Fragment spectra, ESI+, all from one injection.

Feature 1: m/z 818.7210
Strong at m/z 70.066 [C4H8N+]; 84.081 [C5H10N+]; 86.097 [C5H12N+]; 110.072; 120.081 [C8H10N+]; 777.695 [C47H94NaO6+ (C2H3N lost)].
Medium at m/z 84.045 [C4H6NO+]; 103.055 [C8H7+]; 112.087; 115.087; 129.102; 130.065 [C9H8N+]; 136.076 [C8H10NO+]; 159.092; 207.113; 816.396; 816.683; 816.889.
Call: The ion is C49H97NNaO6+. This ion alone may not settle the call. (p = 0.97). Retention time: 385 s.

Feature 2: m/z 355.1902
Strong at m/z 355.190 [precursor].
Medium at m/z 95.086 [C7H11+]; 107.086 [C8H11+]; 119.086 [C9H11+]; 131.086 [C10H11+]; 147.080 [C10H11O+]; 161.096 [C11H13O+ (C11H14O3 lost)]; 171.080 [C12H11O+ (C10H16O3 lost)]; 185.096 [C13H13O+ (C9H14O3 lost)]; 222.103; 235.111; 237.127 [C17H17O+ (C5H10O3 lost)]; 239.143; 319.168; 331.916; 337.180.
Weak at m/z 263.142; 277.159 [C20H21O+ (C2H6O3 lost)].
Call: The ion is C22H27O4+. Class: Steroids and steroid derivatives. (p = 1.00). Retention time: 393 s.
Ranked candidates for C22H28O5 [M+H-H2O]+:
- meprednisone, CC1CC2C3CCC4=CC(=O)C=CC4(C)C3C(=O)CC2(C)C1(O)C(=O)CO (11%)
- Prednylidene, C=C1CC2C3CCC4=CC(=O)C=CC4(C)C3C(O)CC2(C)C1(O)C(=O)CO (5%)
- other (84%)

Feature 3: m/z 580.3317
Strong at m/z 140.053 [C7H10NS+]; 171.095 [C8H15N2S+]; 197.074 [C9H13N2OS+]; 580.331 [precursor].
Medium at m/z 91.055 [C7H7+]; 117.070 [C9H9+]; 120.081 [C8H10N+]; 250.159 [C10H24N3O2S+]; 268.147 [C18H20O2+•]; 268.170; 285.196 [C16H23N5+•].
Weak at m/z 70.996 [C3H3S+]; 158.063; 296.142.
Call: The ion is C32H46N5O3S+. Class: Carboxylic acids and derivatives. (p = 0.97). Retention time: 394 s.

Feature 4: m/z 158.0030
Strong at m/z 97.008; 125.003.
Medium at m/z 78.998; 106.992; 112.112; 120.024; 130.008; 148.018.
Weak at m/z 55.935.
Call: Unassigned. Retention time: 547 s.

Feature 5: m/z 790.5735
Strong at m/z 86.097 [C5H12N+]; 125.000 [C2H6O4P+]; 184.073 [C5H15NO4P+].
Medium at m/z 60.082 [C3H10N+]; 71.074; 185.077; 186.077.
Weak at m/z 87.100; 98.985 [H4O4P+].
Call: [M+H]+ of PC O-38:7, C46H80NO7P (rule-based lipid annotation). Retention time: 890 s.

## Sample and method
Sample origin: Homo sapiens
Study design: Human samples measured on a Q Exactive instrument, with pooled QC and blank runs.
This injection: method: Q Exactive
Title: data grenoble-08-06-2020-blabla
Keywords: chu
MassIVE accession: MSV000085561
